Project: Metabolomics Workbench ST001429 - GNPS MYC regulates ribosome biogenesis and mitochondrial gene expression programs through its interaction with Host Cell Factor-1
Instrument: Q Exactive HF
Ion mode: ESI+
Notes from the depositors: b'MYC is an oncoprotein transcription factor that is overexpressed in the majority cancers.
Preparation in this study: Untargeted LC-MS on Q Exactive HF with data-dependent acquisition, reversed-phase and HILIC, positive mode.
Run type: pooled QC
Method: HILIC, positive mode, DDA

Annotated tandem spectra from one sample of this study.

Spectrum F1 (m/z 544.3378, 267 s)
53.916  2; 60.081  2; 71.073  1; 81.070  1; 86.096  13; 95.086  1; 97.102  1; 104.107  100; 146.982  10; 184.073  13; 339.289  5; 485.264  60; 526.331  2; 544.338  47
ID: Lipid LPC 18:1 (C26H52NO7P, [M+Na]+), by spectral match. Class: lysophosphatidylcholine.
Fragment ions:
81.070: C6H9+
86.096: C5H12N+
95.086: C7H11+
97.102: C7H13+
104.107: C5H14NO+
146.982: C2H5NaO4P+
339.289: C21H39O3+
485.264: C23H43NaO7P+
544.338: precursor

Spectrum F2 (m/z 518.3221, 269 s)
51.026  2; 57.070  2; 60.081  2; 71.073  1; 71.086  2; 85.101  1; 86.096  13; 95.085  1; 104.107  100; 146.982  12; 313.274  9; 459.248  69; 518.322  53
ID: [M+Na]+ of LPC 16:0, C24H50NO7P; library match, given at the level the spectrum supports. Branching and the place of the chain on the backbone are not determined. Class: lysophosphatidylcholine.
Fragment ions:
85.101: C6H13+
86.096: C5H12N+
95.085: C7H11+
104.107: C5H14NO+
146.982: C2H5NaO4P+
313.274: C19H37O3+
459.248: C21H41NaO7P+
518.322: precursor

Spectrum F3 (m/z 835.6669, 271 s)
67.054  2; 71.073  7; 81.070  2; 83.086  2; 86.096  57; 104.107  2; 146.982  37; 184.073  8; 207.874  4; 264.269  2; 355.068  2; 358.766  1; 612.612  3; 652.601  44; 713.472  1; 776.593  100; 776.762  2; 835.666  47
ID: [M+Na]+ of SM 42:2;O2, C47H93N2O6P. (p = 0.94).
Fragment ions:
86.096: C5H12N+
146.982: C2H5NaO4P+
652.601: C42H79NNaO2+
776.593: C44H84NNaO6P+
835.666: precursor

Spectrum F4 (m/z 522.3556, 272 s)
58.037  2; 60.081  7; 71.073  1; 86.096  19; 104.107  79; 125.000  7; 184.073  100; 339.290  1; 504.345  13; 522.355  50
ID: [M+H]+ of LPC 18:1, C26H52NO7P (rule-based lipid annotation). The chain is known only by its carbons and double bonds.
Fragment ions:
60.081: C3H10N+
86.096: C5H12N+
104.107: C5H14NO+
125.000: C2H6O4P+
184.073: C5H15NO4P+
504.345: C26H51NO6P+
522.355: precursor

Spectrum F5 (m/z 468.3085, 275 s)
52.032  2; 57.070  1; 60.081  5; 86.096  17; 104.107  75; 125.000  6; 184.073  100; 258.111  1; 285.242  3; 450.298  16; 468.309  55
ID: LPC 14:0, C22H46NO7P, [M+H]+; lysophosphatidylcholine by its class-specific fragments.
Fragment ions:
60.081: C3H10N+
86.096: C5H12N+
104.107: C5H14NO+
125.000: C2H6O4P+
184.073: C5H15NO4P+
450.298: C22H45NO6P+
468.309: precursor

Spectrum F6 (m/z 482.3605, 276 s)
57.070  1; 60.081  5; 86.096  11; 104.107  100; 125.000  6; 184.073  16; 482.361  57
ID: [M+H]+ of LPC O-16:0, C24H52NO6P; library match, given at the level the spectrum supports. Belongs to ether lysophosphatidylcholine.
Fragment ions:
57.070: C4H9+
60.081: C3H10N+
86.096: C5H12N+
104.107: C5H14NO+
125.000: C2H6O4P+
184.073: C5H15NO4P+
482.361: precursor

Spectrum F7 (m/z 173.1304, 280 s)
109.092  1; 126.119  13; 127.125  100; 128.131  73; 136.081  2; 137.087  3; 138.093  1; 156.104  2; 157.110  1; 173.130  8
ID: Not annotated.

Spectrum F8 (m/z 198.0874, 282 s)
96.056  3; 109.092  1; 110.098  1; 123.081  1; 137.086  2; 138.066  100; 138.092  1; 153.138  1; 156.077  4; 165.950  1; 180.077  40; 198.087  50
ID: C8H12N3O3+; most likely C8H11N3O3 as [M+H]+. No structure assigned. (p = 0.98).
Chance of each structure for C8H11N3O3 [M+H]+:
3-(2-acetamido-1H-imidazol-5-yl)propanoic acid, CC(=O)Nc1ncc(CCC(=O)O)[nH]1, p=49%
none of these, p=51%
Fragment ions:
138.066: C6H8N3O+
156.077: C6H10N3O2+
180.077: C8H10N3O2+
198.087: precursor

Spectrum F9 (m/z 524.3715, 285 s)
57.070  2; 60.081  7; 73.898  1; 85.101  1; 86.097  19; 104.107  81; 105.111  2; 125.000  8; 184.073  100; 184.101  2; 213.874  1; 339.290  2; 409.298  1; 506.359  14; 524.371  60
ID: Fragments are those of a lysophosphatidylcholine. Mass fits LPC 18:0, C26H54NO7P, as [M+H]+. The spectrum gives chain length, not branching or attachment site.
Fragment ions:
60.081: C3H10N+
86.097: C5H12N+
104.107: C5H14NO+
125.000: C2H6O4P+
184.073: C5H15NO4P+
524.371: precursor

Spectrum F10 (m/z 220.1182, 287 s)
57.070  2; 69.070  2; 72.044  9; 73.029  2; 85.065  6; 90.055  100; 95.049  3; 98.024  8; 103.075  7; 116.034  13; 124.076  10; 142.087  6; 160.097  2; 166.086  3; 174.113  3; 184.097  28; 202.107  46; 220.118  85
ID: [M+H]+ of pantothenic acid (C9H17NO5); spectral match. CC(C)(CO)C(O)C(=O)NCCC(=O)O.
Fragment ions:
57.070: C4H9+
69.070: C5H9+
72.044: C3H6NO+
73.029: C3H5O2+
85.065: C5H9O+
90.055: C3H8NO2+
95.049: C6H7O+
98.024: C4H4NO2+
103.075: C5H11O2+ (*C(O)C(C)(C)CO)
116.034: C4H6NO3+ (*C(=O)NCCC(=O)O)
124.076: C7H10NO+
142.087: C7H12NO2+
160.097: C7H14NO3+ (*CNC(=O)C(O)C(C)(C)CO)
166.086: C9H12NO2+
174.113: C8H16NO3+
184.097: C9H14NO3+
202.107: C9H16NO4+
220.118: precursor

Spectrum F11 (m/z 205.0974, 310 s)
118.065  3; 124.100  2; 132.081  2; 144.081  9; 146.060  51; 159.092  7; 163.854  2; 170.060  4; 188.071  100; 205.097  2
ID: C11H12N2O2, seen as [M+H]+. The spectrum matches Tryptophan, NC(Cc1c[nH]c2ccccc12)C(=O)O (MSI level 2). Ambiguous: O=C(O)CNCc1c[nH]c2ccccc12 fits too.
Fragment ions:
118.065: C8H8N+
132.081: C9H10N+
144.081: C10H10N+
146.060: C9H8NO+
159.092: C10H11N2+
170.060: C11H8NO+
188.071: C11H10NO2+
205.097: precursor

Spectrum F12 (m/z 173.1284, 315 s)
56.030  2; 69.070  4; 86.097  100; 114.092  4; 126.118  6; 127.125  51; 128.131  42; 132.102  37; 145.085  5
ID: The ion is C8H17N2O2+. Class: Carboxylic acids and derivatives. (p = 1.00).
Fragment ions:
86.097: C5H12N+
132.102: C6H14NO2+

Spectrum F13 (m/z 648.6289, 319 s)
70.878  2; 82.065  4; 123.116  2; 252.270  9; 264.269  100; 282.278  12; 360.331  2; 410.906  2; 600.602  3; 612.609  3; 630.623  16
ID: Level 3: Cer 18:1;O2/24:1 | C42H81NO3 | [M+H]+.
Fragment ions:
82.065: C5H8N+
264.269: C18H34N+
282.278: C18H36NO+

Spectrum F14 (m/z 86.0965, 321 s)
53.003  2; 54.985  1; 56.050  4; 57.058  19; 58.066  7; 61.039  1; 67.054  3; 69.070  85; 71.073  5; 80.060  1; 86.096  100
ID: The ion is C5H12N+. (p = 1.00).
Fragment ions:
56.050: C3H6N+
58.066: C3H8N+
69.070: C5H9+
86.096: precursor

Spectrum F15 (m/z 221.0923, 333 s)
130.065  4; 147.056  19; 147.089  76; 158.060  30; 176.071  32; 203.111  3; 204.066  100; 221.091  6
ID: C11H13N2O3+; most likely C11H12N2O3 as [M+H]+. No structure assigned. (p = 0.95).
Chance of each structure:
5-hydroxy-l-tryptophan, NC(Cc1c[nH]c2ccc(O)cc12)C(=O)O as [M+H]+, p=10%
Indole-3-pyrubate, O=C(O)C(=O)Cc1c[nH]c2ccccc12 as [M+NH4]+, p=8%
Oxindolylalanine, NC(CC1C(=O)Nc2ccccc21)C(=O)O as [M+H]+, p=5%
none of these, p=77%
Fragment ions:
130.065: C9H8N+
147.056: C8H7N2O+
158.060: C10H8NO+
176.071: C10H10NO2+
204.066: C11H10NO3+
221.091: precursor

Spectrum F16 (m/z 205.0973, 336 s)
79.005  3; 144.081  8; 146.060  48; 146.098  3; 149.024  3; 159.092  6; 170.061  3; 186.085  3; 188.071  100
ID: [M+H]+, C11H12N2O2, NC(Cc1c[nH]c2ccccc12)C(=O)O, Tryptophan [level 2] Alternative with the same formula: O=C(O)CNCc1c[nH]c2ccccc12. Class: Organoheterocyclic compounds > Indoles and derivatives.
Fragment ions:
144.081: C10H10N+
146.060: C9H8NO+
159.092: C10H11N2+
170.061: C11H8NO+
188.071: C11H10NO2+

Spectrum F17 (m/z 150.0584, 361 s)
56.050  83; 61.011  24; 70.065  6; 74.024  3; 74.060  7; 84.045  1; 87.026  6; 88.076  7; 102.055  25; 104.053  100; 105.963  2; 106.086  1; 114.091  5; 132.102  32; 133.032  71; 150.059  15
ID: [M+H]+ of Methionine (C5H11NO2S); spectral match. CSCCC(N)C(=O)O. Class: Carboxylic acids and derivatives.
Fragment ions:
56.050: C3H6N+
61.011: C2H5S+
74.024: C2H4NO2+
74.060: C3H8NO+
87.026: C4H7S+
102.055: C4H8NO2+
104.053: C4H10NS+
133.032: C5H9O2S+
150.059: precursor

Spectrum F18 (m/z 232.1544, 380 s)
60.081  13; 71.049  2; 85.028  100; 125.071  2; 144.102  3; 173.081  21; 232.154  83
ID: Lipid CAR 4:0 (C11H22NO4, [M]+), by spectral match. (acylcarnitine).
Fragment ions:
60.081: C3H10N+
71.049: C4H7O+
85.028: C4H5O2+
144.102: C7H14NO2+
173.081: C8H13O4+
232.154: precursor

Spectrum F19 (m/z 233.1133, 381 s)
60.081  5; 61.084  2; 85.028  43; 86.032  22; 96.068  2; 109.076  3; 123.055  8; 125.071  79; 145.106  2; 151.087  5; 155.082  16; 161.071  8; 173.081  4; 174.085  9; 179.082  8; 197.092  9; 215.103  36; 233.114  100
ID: C9H17N2O5+; most likely C9H16N2O5 as [M+H]+. No structure assigned. Class: Azoles. (p = 0.97).
Chance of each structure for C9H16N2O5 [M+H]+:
CC(O)c1ncc(C(O)C(O)C(O)CO)[nH]1, p=14%
Cc1ncc(C(O)C(O)C(O)C(O)CO)[nH]1 (in silico), p=7%
OCC(O)C(O)C(O)C(O)Cc1cnc[nH]1 (in silico), p=7%
none of these, p=72%
Fragment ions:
60.081: C3H10N+
85.028: C4H5O2+
109.076: C6H9N2+
123.055: C6H7N2O+
125.071: C6H9N2O+
151.087: C8H11N2O+
155.082: C7H11N2O2+
161.071: C9H9N2O+
173.081: C8H13O4+
179.082: C9H11N2O2+
197.092: C9H13N2O3+
215.103: C9H15N2O4+
233.114: precursor

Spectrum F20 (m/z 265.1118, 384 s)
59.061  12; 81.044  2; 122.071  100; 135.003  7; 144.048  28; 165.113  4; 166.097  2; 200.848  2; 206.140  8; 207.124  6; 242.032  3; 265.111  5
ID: The ion is C12H17N4OS+. Class: Diazines. (p = 1.00).
Fragment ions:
59.061: C2H7N2+
122.071: C6H8N3+
144.048: C6H10NOS+
165.113: C8H13N4+
207.124: C10H15N4O+
265.111: precursor

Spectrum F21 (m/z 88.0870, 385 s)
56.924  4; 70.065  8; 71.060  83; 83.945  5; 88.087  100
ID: C3H10N3+; most likely C3H9N3 as [M+H]+. No structure assigned. (p = 0.93).
Fragment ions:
71.060: C3H7N2+
88.087: precursor

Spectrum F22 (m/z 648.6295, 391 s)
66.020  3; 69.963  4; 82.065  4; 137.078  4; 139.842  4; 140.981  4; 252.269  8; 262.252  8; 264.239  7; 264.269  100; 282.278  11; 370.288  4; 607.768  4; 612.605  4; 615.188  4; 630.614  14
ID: ceramide; Cer 18:1;O2/24:1; C42H81NO3; [M+H]+.
Fragment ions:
82.065: C5H8N+
252.269: C17H34N+
262.252: C18H32N+
264.269: C18H34N+

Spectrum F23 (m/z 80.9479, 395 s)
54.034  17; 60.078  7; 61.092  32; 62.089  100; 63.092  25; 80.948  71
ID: No confident match or formula.

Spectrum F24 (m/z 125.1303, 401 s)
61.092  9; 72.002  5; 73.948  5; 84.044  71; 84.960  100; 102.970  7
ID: Unassigned.

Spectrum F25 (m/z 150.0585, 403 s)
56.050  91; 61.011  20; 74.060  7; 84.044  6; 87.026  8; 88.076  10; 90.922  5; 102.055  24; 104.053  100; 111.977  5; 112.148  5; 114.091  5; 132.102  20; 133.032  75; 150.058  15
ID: Methionine, C5H11NO2S, [M+H]+, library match (level 2). SMILES CSCCC(N)C(=O)O.
Fragment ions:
56.050: C3H6N+
61.011: C2H5S+
74.060: C3H8NO+
84.044: C4H6NO+
87.026: C4H7S+
102.055: C4H8NO2+
104.053: C4H10NS+
133.032: C5H9O2S+
150.058: precursor

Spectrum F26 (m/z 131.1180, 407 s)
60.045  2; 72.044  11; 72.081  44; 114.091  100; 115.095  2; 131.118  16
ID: C6H14N2O, seen as [M+H]+. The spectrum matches N-acetylputrescine, CC(=O)NCCCCN (MSI level 2). Belongs to Organic acids and derivatives / Carboximidic acids and derivatives.
Fragment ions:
60.045: C2H6NO+
72.044: C3H6NO+
72.081: C4H10N+ (*CCCCN)
114.091: C6H12NO+
131.118: precursor

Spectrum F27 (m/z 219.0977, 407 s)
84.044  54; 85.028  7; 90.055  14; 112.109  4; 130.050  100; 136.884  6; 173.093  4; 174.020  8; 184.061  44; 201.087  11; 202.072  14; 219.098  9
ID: C8H15N2O5+; most likely C8H14N2O5 as [M+H]+. No structure assigned. Class: Carboxylic acids and derivatives. (p = 0.97).
Chance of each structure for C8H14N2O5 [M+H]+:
N-lactoylglutamine, CC(O)C(=O)NC(CCC(N)=O)C(=O)O, p=49%
none of these, p=51%
Fragment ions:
84.044: C4H6NO+
85.028: C4H5O2+
90.055: C3H8NO2+
130.050: C5H8NO3+
173.093: C7H13N2O3+
184.061: C8H10NO4+
201.087: C8H13N2O4+
202.072: C8H12NO5+
219.098: precursor

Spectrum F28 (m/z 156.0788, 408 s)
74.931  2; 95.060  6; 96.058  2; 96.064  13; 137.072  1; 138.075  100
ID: No confident match or formula.

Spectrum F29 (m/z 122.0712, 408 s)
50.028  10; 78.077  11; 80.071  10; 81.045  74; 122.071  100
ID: The ion is C6H8N3+. (p = 1.00).
Fragment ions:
81.045: C4H5N2+
122.071: precursor
